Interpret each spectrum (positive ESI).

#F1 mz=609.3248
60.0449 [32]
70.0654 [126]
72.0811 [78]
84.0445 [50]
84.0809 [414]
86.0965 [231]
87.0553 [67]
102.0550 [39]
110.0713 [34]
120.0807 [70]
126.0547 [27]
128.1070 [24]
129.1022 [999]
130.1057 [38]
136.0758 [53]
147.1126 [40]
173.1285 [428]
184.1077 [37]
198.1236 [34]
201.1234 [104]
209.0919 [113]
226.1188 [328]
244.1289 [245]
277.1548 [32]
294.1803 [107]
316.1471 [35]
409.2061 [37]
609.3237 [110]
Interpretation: C28H45N6O9+; most likely C28H44N6O9 as [M+H]+. No structure assigned. Eluted at 143 s.
Assigned peaks: 70.0654 C4H8N+ | 72.0811 C4H10N+ | 84.0445 C4H6NO+ | 84.0809 C5H10N+ | 86.0965 C5H12N+ | 87.0553 C3H7N2O+ | 120.0807 C8H10N+ | 129.1022 C6H13N2O+ | 136.0758 C8H10NO+ | 173.1285 C8H17N2O2+ | 201.1234 C9H17N2O3+ | 209.0919 C10H13N2O3+ | 226.1188 C10H16N3O3+ | 244.1289 C10H18N3O4+ | 609.3237 precursor

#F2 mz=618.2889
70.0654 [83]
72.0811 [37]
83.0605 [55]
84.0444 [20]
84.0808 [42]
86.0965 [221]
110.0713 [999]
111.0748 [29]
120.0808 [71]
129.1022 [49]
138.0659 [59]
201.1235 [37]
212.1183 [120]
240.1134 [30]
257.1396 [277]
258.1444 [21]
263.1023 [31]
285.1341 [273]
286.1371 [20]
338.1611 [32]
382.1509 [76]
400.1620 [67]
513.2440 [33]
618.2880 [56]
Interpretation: C28H40N7O9+; most likely C28H39N7O9 as [M+H]+. No structure assigned. Eluted at 145 s.
Assigned peaks: 70.0654 C4H8N+ | 83.0605 C4H7N2+ | 84.0808 C5H10N+ | 86.0965 C5H12N+ | 110.0713 C5H8N3+ | 120.0808 C8H10N+ | 129.1022 C6H13N2O+ | 138.0659 C6H8N3O+ | 212.1183 C13H14N3+ | 257.1396 C14H17N4O+ | 618.2880 precursor

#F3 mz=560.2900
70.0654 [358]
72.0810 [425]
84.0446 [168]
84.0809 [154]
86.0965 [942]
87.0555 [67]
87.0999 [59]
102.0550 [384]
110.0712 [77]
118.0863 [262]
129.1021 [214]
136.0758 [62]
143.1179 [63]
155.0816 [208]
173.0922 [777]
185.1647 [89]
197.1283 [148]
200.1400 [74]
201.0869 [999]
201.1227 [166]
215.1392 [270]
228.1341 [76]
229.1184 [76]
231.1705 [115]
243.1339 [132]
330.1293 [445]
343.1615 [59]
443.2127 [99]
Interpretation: C24H42N5O10+; most likely C24H41N5O10 as [M+H]+. No structure assigned. Eluted at 148 s.
Assigned peaks: 70.0654 C4H8N+ | 72.0810 C4H10N+ | 84.0446 C4H6NO+ | 84.0809 C5H10N+ | 86.0965 C5H12N+ | 87.0555 C3H7N2O+ | 102.0550 C4H8NO2+ | 110.0712 C5H8N3+ | 118.0863 C5H12NO2+ | 129.1021 C6H13N2O+ | 136.0758 C8H10NO+ | 143.1179 C7H15N2O+ | 155.0816 C7H11N2O2+ | 173.0922 C7H13N2O3+ | 185.1647 C10H21N2O+ | 197.1283 C10H17N2O2+ | 200.1400 C9H18N3O2+ | 201.0869 C8H13N2O4+ | 201.1227 C9H17N2O3+ | 215.1392 C10H19N2O3+ | 228.1341 C10H18N3O3+ | 229.1184 C10H17N2O4+ | 231.1705 C11H23N2O3+ | 243.1339 C11H19N2O4+ | 330.1293 C13H20N3O7+ | 443.2127 C19H31N4O8+

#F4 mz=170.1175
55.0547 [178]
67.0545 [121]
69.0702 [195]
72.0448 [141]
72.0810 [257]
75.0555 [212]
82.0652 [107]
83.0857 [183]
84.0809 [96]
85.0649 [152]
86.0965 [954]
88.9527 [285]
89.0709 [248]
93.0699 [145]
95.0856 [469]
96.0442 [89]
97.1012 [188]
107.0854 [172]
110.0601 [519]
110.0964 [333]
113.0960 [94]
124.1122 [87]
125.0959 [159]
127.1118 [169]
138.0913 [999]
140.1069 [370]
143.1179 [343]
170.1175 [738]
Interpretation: Ion formula C9H16NO2+; adduct and structure open. Eluted at 148 s.
Assigned peaks: 55.0547 C4H7+ | 67.0545 C5H7+ | 69.0702 C5H9+ | 72.0448 C3H6NO+ (loss of C6H10O) | 72.0810 C4H10N+ (loss of C5H6O2) | 82.0652 C5H8N+ (loss of C4H8O2) | 83.0857 C6H11+ (loss of C3H5NO2) | 84.0809 C5H10N+ (loss of C4H6O2) | 85.0649 C5H9O+ (loss of C4H7NO) | 86.0965 C5H12N+ (loss of C4H4O2) | 93.0699 C7H9+ (loss of C2H7NO2) | 95.0856 C7H11+ (loss of C2H5NO2) | 96.0442 C5H6NO+ (loss of C4H10O) | 97.1012 C7H13+ (loss of C2H3NO2) | 107.0854 C8H11+ (loss of CH5NO2) | 110.0601 C6H8NO+ (loss of C3H8O) | 110.0964 C7H12N+ (loss of C2H4O2) | 113.0960 C7H13O+ (loss of C2H3NO) | 124.1122 C8H14N+ (loss of CH2O2) | 125.0959 C8H13O+ (loss of CH3NO) | 127.1118 C8H15O+ (loss of HNCO) | 138.0913 C8H12NO+ (loss of CH4O) | 140.1069 C8H14NO+ (loss of CH2O) | 170.1175 precursor

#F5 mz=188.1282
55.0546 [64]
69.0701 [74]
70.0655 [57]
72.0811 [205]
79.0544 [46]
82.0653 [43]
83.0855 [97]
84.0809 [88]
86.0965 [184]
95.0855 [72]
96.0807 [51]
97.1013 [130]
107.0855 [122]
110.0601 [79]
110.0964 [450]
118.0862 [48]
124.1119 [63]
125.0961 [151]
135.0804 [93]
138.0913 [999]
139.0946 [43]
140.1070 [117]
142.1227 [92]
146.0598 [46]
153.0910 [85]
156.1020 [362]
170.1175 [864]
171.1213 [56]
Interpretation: C9H18NO3+; most likely C9H17NO3 as [M+H]+. No structure assigned. Eluted at 148 s.
Assigned peaks: 55.0546 C4H7+ | 69.0701 C5H9+ | 70.0655 C4H8N+ | 72.0811 C4H10N+ | 79.0544 C6H7+ | 82.0653 C5H8N+ | 83.0855 C6H11+ | 84.0809 C5H10N+ | 86.0965 C5H12N+ | 95.0855 C7H11+ (loss of C2H7NO3) | 96.0807 C6H10N+ (loss of C3H8O3) | 97.1013 C7H13+ (loss of C2H5NO3) | 107.0855 C8H11+ (loss of CH7NO3) | 110.0601 C6H8NO+ (loss of C3H10O2) | 110.0964 C7H12N+ (loss of C2H6O3) | 118.0862 C5H12NO2+ (loss of C4H6O) | 124.1119 C8H14N+ (loss of CH2O2 + H2O) | 125.0961 C8H13O+ (loss of CH5NO2) | 135.0804 C9H11O+ (loss of 2 H2O + NH3) | 138.0913 C8H12NO+ (loss of CH6O2) | 140.1070 C8H14NO+ (loss of CH4O2) | 142.1227 C8H16NO+ (loss of CH2O2) | 153.0910 C9H13O2+ (loss of H2O + NH3) | 156.1020 C8H14NO2+ (loss of CH4O) | 170.1175 C9H16NO2+ (loss of H2O)

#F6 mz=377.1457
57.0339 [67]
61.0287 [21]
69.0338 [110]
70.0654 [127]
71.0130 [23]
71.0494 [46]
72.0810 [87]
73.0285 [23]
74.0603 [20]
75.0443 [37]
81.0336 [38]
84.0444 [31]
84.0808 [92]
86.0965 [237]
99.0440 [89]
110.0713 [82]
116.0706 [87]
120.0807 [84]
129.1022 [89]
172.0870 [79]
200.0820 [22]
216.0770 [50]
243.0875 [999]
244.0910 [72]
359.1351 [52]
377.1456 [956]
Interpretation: Level 3: C17H20N4O6 | [M+H]+ | Riboflavin or isomer | c12nc(=O)[nH]c(=O)c-1nc1cc(C)c(C)cc1n2CC(O)C(O)C(O)CO. Eluted at 149 s.
Assigned peaks: 57.0339 C3H5O+ | 61.0287 C2H5O2+ | 69.0338 C4H5O+ | 71.0130 C3H3O2+ | 71.0494 C4H7O+ | 73.0285 C3H5O2+ | 75.0443 C3H7O2+ | 81.0336 C5H5O+ | 99.0440 C5H7O2+ | 172.0870 C10H10N3+ | 200.0820 C11H10N3O+ | 216.0770 C11H10N3O2+ | 243.0875 C12H11N4O2+ | 359.1351 C17H19N4O5+ (loss of H2O) | 377.1456 precursor

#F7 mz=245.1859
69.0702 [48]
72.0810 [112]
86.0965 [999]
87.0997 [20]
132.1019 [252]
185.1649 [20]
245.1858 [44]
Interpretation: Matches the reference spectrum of H-Leu-Ile-OH. Formula C12H24N2O3, ion [M+H]+, structure CCC(C)C(NC(=O)C(N)CC(C)C)C(=O)O. A positional isomer or stereoisomer could give the same spectrum. Eluted at 149 s.
Assigned peaks: 69.0702 C5H9+ | 72.0810 C4H10N+ | 86.0965 C5H12N+ | 132.1019 C6H14NO2+ | 185.1649 C10H21N2O+ (loss of C2H4O2) | 245.1858 precursor

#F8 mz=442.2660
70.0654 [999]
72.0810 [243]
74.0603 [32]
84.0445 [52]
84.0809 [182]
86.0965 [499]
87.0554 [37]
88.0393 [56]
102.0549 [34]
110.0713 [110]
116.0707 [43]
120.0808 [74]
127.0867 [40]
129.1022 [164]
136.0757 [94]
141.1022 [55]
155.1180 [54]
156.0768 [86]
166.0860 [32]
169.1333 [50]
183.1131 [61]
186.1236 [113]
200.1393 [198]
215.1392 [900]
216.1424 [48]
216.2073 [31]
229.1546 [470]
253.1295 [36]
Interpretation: C20H36N5O6+; most likely C20H35N5O6 as [M+H]+. No structure assigned. Eluted at 150 s.
Assigned peaks: 70.0654 C4H8N+ | 72.0810 C4H10N+ | 84.0445 C4H6NO+ | 84.0809 C5H10N+ | 86.0965 C5H12N+ | 88.0393 C3H6NO2+ | 110.0713 C5H8N3+ | 116.0707 C5H10NO2+ | 120.0808 C8H10N+ | 129.1022 C6H13N2O+ | 136.0757 C8H10NO+ | 141.1022 C7H13N2O+ | 155.1180 C8H15N2O+ | 156.0768 C6H10N3O2+ | 169.1333 C9H17N2O+ | 183.1131 C9H15N2O2+ | 186.1236 C8H16N3O2+ | 200.1393 C9H18N3O2+ | 215.1392 C10H19N2O3+ | 229.1546 C11H21N2O3+
Ranked candidates for C20H35N5O6 [M+H]+: CCC(C)C(NC(=O)C1CCCN1C(=O)C(NC(=O)C(N)CC(N)=O)C(C)C)C(=O)O (in silico) (0.10) | CC(C)CC(NC(=O)C1CCCN1C(=O)C(NC(=O)C(N)CC(N)=O)C(C)C)C(=O)O (in silico) (0.05) | none of these (0.85)

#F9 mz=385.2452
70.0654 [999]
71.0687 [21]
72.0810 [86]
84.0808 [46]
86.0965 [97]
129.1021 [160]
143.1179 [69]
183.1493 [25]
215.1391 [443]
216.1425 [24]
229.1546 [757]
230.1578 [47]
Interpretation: C18H33N4O5+; most likely C18H32N4O5 as [M+H]+. No structure assigned. Eluted at 152 s.
Assigned peaks: 70.0654 C4H8N+ | 72.0810 C4H10N+ | 84.0808 C5H10N+ | 86.0965 C5H12N+ | 129.1021 C6H13N2O+ | 143.1179 C7H15N2O+ | 215.1391 C10H19N2O3+ | 229.1546 C11H21N2O3+
Ranked candidates for C18H32N4O5 [M+H]+: CC(C)CC(NC(=O)C1CCCN1C(=O)CNC(=O)C(N)C(C)C)C(=O)O (in silico) (0.04) | CCC(C)C(NC(=O)C1CCCN1C(=O)CNC(=O)C(N)C(C)C)C(=O)O (in silico) (0.04) | CCC(C)C(NC(=O)C1CCCN1C(=O)C(NC(=O)CN)C(C)C)C(=O)O (in silico) (0.03) | none of these (0.89)

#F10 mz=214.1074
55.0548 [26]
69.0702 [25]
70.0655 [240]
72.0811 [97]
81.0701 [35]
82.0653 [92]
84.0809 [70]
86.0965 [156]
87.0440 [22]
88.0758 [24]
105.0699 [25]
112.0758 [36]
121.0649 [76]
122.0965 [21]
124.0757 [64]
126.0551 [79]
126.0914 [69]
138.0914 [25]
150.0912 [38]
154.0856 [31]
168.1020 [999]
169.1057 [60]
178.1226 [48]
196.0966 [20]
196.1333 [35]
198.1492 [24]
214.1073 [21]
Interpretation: C10H16NO4+; most likely C10H15NO4 as [M+H]+. No structure assigned. Eluted at 153 s.
Assigned peaks: 70.0655 C4H8N+ | 72.0811 C4H10N+ | 82.0653 C5H8N+ | 84.0809 C5H10N+ | 86.0965 C5H12N+ | 121.0649 C8H9O+ (loss of C2H7NO3) | 124.0757 C7H10NO+ (loss of C3H6O3) | 126.0551 C6H8NO2+ (loss of C4H8O2) | 126.0914 C7H12NO+ (loss of C3H4O3) | 168.1020 C9H14NO2+ (loss of CH2O2) | 214.1073 precursor

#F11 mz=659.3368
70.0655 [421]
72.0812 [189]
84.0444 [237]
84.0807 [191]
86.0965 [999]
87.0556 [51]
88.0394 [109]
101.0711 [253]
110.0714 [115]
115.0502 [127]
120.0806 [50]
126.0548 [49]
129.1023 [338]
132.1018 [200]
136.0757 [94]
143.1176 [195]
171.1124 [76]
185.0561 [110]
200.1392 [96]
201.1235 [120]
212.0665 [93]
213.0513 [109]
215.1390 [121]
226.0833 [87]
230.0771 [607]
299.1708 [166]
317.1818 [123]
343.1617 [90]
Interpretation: Ion formula C27H47N8O11+; adduct and structure open. Eluted at 153 s.
Assigned peaks: 70.0655 C4H8N+ | 72.0812 C4H10N+ | 84.0444 C4H6NO+ | 84.0807 C5H10N+ | 86.0965 C5H12N+ | 87.0556 C3H7N2O+ | 88.0394 C3H6NO2+ | 101.0711 C4H9N2O+ | 110.0714 C5H8N3+ | 115.0502 C4H7N2O2+ | 120.0806 C8H10N+ | 126.0548 C6H8NO2+ | 129.1023 C6H13N2O+ | 132.1018 C6H14NO2+ | 136.0757 C8H10NO+ | 143.1176 C7H15N2O+ | 171.1124 C8H15N2O2+ | 200.1392 C9H18N3O2+ | 201.1235 C9H17N2O3+ | 212.0665 C8H10N3O4+ | 215.1390 C10H19N2O3+ | 230.0771 C8H12N3O5+ | 317.1818 C13H25N4O5+

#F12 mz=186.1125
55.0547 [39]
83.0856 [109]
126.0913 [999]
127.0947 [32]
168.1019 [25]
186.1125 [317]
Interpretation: Ion formula C9H16NO3+; adduct and structure open. Eluted at 153 s.
Assigned peaks: 83.0856 C6H11+ | 126.0913 C7H12NO+ (loss of C2H4O2) | 186.1125 precursor

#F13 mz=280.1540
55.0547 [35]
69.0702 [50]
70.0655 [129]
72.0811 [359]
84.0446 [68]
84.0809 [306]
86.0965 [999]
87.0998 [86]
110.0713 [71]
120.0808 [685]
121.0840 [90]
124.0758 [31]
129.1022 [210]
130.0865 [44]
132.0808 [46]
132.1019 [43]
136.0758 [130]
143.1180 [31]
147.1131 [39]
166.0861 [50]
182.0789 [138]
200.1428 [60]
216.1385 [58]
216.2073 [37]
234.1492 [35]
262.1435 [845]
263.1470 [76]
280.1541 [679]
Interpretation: Ion formula C15H22NO4+; adduct and structure open. Class: Carboxylic acids and derivatives. Eluted at 153 s.
Assigned peaks: 69.0702 C5H9+ | 70.0655 C4H8N+ | 72.0811 C4H10N+ | 84.0446 C4H6NO+ | 84.0809 C5H10N+ | 86.0965 C5H12N+ | 120.0808 C8H10N+ | 130.0865 C6H12NO2+ | 132.0808 C9H10N+ | 132.1019 C6H14NO2+ | 136.0758 C8H10NO+ | 166.0861 C9H12NO2+ | 200.1428 C14H18N+ (loss of CH4O4) | 216.1385 C14H18NO+ (loss of CH2O2 + H2O) | 262.1435 C15H20NO3+ (loss of H2O) | 280.1541 precursor

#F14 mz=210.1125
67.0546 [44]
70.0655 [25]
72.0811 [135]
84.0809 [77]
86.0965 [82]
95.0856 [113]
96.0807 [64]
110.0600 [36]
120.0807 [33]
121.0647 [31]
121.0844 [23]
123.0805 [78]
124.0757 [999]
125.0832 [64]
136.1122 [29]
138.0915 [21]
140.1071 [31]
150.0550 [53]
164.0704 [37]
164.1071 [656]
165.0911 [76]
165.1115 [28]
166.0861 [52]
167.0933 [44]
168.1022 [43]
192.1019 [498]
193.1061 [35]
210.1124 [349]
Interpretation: C11H16NO3+; most likely C11H15NO3 as [M+H]+. No structure assigned. Eluted at 155 s.
Assigned peaks: 67.0546 C5H7+ | 72.0811 C4H10N+ | 84.0809 C5H10N+ | 86.0965 C5H12N+ | 95.0856 C7H11+ | 96.0807 C6H10N+ | 123.0805 C8H11O+ (loss of C3H5NO2) | 124.0757 C7H10NO+ (loss of C4H6O2) | 150.0550 C8H8NO2+ (loss of C3H8O) | 164.1071 C10H14NO+ (loss of CH2O2) | 165.0911 C10H13O2+ (loss of CH3NO) | 166.0861 C9H12NO2+ (loss of C2H4O) | 168.1022 C9H14NO2+ (loss of C2H2O) | 192.1019 C11H14NO2+ (loss of H2O) | 210.1124 precursor

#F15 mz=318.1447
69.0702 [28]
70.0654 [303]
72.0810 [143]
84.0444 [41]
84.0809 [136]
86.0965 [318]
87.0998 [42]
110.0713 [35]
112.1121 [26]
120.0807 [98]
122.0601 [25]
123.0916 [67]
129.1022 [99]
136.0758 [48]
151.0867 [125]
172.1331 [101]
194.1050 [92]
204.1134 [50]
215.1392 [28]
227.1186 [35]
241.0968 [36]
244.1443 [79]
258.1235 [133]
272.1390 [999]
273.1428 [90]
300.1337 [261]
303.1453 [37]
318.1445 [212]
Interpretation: C16H20N3O4+; most likely C16H19N3O4 as [M+H]+. No structure assigned. Eluted at 156 s.
Assigned peaks: 70.0654 C4H8N+ | 72.0810 C4H10N+ | 84.0444 C4H6NO+ | 84.0809 C5H10N+ | 86.0965 C5H12N+ | 120.0807 C8H10N+ | 123.0916 C7H11N2+ | 129.1022 C6H13N2O+ | 136.0758 C8H10NO+ | 151.0867 C8H11N2O+ | 204.1134 C11H14N3O+ | 244.1443 C14H18N3O+ (loss of C2H2O3) | 258.1235 C14H16N3O2+ (loss of C2H4O2) | 272.1390 C15H18N3O2+ (loss of CH2O2) | 300.1337 C16H18N3O3+ (loss of H2O) | 318.1445 precursor

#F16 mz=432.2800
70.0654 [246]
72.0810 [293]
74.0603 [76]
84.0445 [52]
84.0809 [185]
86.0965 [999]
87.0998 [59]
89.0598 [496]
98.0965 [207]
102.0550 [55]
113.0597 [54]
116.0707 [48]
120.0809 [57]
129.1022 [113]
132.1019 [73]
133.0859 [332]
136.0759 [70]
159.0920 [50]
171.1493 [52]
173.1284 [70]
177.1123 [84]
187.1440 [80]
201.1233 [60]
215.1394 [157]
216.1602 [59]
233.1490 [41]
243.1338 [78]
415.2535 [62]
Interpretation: Ion formula C18H42NO10+; adduct and structure open. Class: Organooxygen compounds. Eluted at 157 s.
Assigned peaks: 89.0598 C4H9O2+ | 113.0597 C6H9O2+ | 133.0859 C6H13O3+ | 177.1123 C8H17O4+ | 216.1602 C11H22NO3+ | 415.2535 C18H39O10+ (loss of NH3)

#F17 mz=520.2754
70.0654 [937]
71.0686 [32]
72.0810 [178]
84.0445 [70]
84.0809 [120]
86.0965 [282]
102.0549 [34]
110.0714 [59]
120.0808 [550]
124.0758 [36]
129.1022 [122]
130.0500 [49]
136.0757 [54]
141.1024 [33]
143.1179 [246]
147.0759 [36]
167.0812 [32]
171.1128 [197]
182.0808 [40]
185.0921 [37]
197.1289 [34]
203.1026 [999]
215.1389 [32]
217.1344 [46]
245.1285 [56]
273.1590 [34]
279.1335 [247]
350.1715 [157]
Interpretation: C25H38N5O7+; most likely C25H37N5O7 as [M+H]+. No structure assigned. Eluted at 157 s.
Assigned peaks: 70.0654 C4H8N+ | 72.0810 C4H10N+ | 84.0445 C4H6NO+ | 84.0809 C5H10N+ | 86.0965 C5H12N+ | 110.0714 C5H8N3+ | 120.0808 C8H10N+ | 129.1022 C6H13N2O+ | 130.0500 C5H8NO3+ | 136.0757 C8H10NO+ | 143.1179 C7H15N2O+ | 171.1128 C8H15N2O2+ | 182.0808 C9H12NO3+ | 203.1026 C8H15N2O4+ | 217.1344 C13H17N2O+ | 245.1285 C14H17N2O2+ | 279.1335 C14H19N2O4+ | 350.1715 C17H24N3O5+
Ranked candidates for C25H37N5O7 [M+H]+: CC(N)C(=O)NC(C(=O)NC(Cc1ccccc1)C(=O)N1CCCC1C(=O)NC(CO)C(=O)O)C(C)C (in silico) (0.14) | none of these (0.86)

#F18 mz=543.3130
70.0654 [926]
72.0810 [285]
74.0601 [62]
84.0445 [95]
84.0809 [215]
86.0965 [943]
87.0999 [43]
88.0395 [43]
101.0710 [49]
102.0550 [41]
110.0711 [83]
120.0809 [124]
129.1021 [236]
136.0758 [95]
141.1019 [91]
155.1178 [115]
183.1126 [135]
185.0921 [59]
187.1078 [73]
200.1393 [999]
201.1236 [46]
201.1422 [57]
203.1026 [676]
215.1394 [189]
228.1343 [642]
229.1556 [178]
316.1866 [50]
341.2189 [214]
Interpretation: C24H43N6O8+; most likely C24H42N6O8 as [M+H]+. No structure assigned. Eluted at 158 s.
Assigned peaks: 70.0654 C4H8N+ | 72.0810 C4H10N+ | 74.0601 C3H8NO+ | 84.0445 C4H6NO+ | 84.0809 C5H10N+ | 86.0965 C5H12N+ | 88.0395 C3H6NO2+ | 101.0710 C4H9N2O+ | 102.0550 C4H8NO2+ | 110.0711 C5H8N3+ | 120.0809 C8H10N+ | 129.1021 C6H13N2O+ | 136.0758 C8H10NO+ | 141.1019 C7H13N2O+ | 155.1178 C8H15N2O+ | 183.1126 C9H15N2O2+ | 185.0921 C8H13N2O3+ | 187.1078 C8H15N2O3+ | 200.1393 C9H18N3O2+ | 201.1236 C9H17N2O3+ | 203.1026 C8H15N2O4+ | 215.1394 C10H19N2O3+ | 228.1343 C10H18N3O3+ | 229.1556 C11H21N2O3+ | 316.1866 C14H26N3O5+ | 341.2189 C16H29N4O4+

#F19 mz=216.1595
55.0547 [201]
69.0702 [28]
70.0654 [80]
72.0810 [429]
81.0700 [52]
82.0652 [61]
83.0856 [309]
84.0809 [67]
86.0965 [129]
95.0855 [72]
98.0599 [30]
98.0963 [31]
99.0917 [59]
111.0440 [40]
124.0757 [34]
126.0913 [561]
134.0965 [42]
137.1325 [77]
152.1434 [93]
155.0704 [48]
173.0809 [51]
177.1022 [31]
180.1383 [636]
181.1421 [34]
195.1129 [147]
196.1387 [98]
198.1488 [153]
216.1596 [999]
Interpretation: Ion formula C11H22NO3+; adduct and structure open. Eluted at 158 s.
Assigned peaks: 55.0547 C4H7+ | 69.0702 C5H9+ | 70.0654 C4H8N+ | 72.0810 C4H10N+ | 81.0700 C6H9+ | 82.0652 C5H8N+ | 83.0856 C6H11+ | 84.0809 C5H10N+ | 86.0965 C5H12N+ | 95.0855 C7H11+ | 98.0599 C5H8NO+ | 98.0963 C6H12N+ | 111.0440 C6H7O2+ | 126.0913 C7H12NO+ (loss of C4H10O2) | 134.0965 C9H12N+ (loss of C2H10O3) | 137.1325 C10H17+ (loss of CH5NO3) | 152.1434 C10H18N+ (loss of CH2O2 + H2O) | 180.1383 C11H18NO+ (loss of 2 H2O) | 198.1488 C11H20NO2+ (loss of H2O) | 216.1596 precursor

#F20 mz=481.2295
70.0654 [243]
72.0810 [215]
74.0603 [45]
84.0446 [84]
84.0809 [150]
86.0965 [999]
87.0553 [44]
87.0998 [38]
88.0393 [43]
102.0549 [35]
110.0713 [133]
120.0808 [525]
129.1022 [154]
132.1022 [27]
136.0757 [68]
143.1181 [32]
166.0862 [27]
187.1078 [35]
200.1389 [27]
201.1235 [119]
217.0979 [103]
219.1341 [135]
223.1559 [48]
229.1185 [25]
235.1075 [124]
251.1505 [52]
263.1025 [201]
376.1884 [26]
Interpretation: Ion formula C22H33N4O8+; adduct and structure open. Class: Polypeptides. Eluted at 159 s.
Assigned peaks: 70.0654 C4H8N+ | 72.0810 C4H10N+ | 74.0603 C3H8NO+ | 84.0446 C4H6NO+ | 84.0809 C5H10N+ | 86.0965 C5H12N+ | 87.0553 C3H7N2O+ | 88.0393 C3H6NO2+ | 110.0713 C5H8N3+ | 120.0808 C8H10N+ | 129.1022 C6H13N2O+ | 136.0757 C8H10NO+ | 201.1235 C9H17N2O3+ | 217.0979 C12H13N2O2+ | 219.1341 C9H19N2O4+ | 223.1559 C11H19N4O+ | 235.1075 C12H15N2O3+ | 251.1505 C12H19N4O2+ | 263.1025 C13H15N2O4+

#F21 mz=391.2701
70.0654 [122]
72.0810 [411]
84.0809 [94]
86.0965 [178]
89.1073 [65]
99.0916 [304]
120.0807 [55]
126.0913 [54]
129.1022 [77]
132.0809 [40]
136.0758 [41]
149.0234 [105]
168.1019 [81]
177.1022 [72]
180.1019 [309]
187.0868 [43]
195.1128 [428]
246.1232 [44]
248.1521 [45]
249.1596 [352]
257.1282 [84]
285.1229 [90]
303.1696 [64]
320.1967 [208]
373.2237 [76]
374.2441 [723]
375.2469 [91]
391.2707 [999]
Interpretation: Formula only (level 4): C21H34N4O3, [M+H]+. Eluted at 159 s.
Assigned peaks: 70.0654 C4H8N+ | 72.0810 C4H10N+ | 84.0809 C5H10N+ | 86.0965 C5H12N+ | 89.1073 C4H13N2+ | 99.0916 C5H11N2+ | 120.0807 C8H10N+ | 126.0913 C7H12NO+ | 129.1022 C6H13N2O+ | 132.0809 C9H10N+ | 136.0758 C8H10NO+ | 149.0234 C8H5O3+ | 168.1019 C9H14NO2+ | 177.1022 C10H13N2O+ | 180.1019 C10H14NO2+ | 187.0868 C11H11N2O+ | 195.1128 C10H15N2O2+ | 246.1232 C13H16N3O2+ | 249.1596 C14H21N2O2+ | 303.1696 C17H23N2O3+ (loss of C4H12N2) | 320.1967 C17H26N3O3+ (loss of C4H9N) | 374.2441 C21H32N3O3+ (loss of NH3) | 391.2707 precursor

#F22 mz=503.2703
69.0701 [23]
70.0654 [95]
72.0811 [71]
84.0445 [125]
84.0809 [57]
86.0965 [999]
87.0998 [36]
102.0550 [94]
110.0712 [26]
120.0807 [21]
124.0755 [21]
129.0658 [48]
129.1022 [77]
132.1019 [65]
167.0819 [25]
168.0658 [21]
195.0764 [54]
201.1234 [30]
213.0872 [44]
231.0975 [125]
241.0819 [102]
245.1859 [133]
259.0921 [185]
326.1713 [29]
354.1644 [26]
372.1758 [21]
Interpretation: Ion formula C22H39N4O9+; adduct and structure open. Eluted at 161 s.
Assigned peaks: 70.0654 C4H8N+ | 72.0811 C4H10N+ | 84.0445 C4H6NO+ | 84.0809 C5H10N+ | 86.0965 C5H12N+ | 102.0550 C4H8NO2+ | 129.0658 C5H9N2O2+ | 129.1022 C6H13N2O+ | 132.1019 C6H14NO2+ | 195.0764 C9H11N2O3+ | 213.0872 C9H13N2O4+ | 231.0975 C9H15N2O5+ | 241.0819 C10H13N2O5+ | 245.1859 C12H25N2O3+ | 259.0921 C10H15N2O6+

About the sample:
Sample origin: Homo sapiens
MS platform: Q Exactive
Preparation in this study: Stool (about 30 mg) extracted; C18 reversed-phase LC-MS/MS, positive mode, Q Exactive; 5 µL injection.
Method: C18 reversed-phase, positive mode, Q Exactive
Material: feces
Clinical group: inflammatory bowel disease
Project: SEED - Hyperbaric
Tags: stool
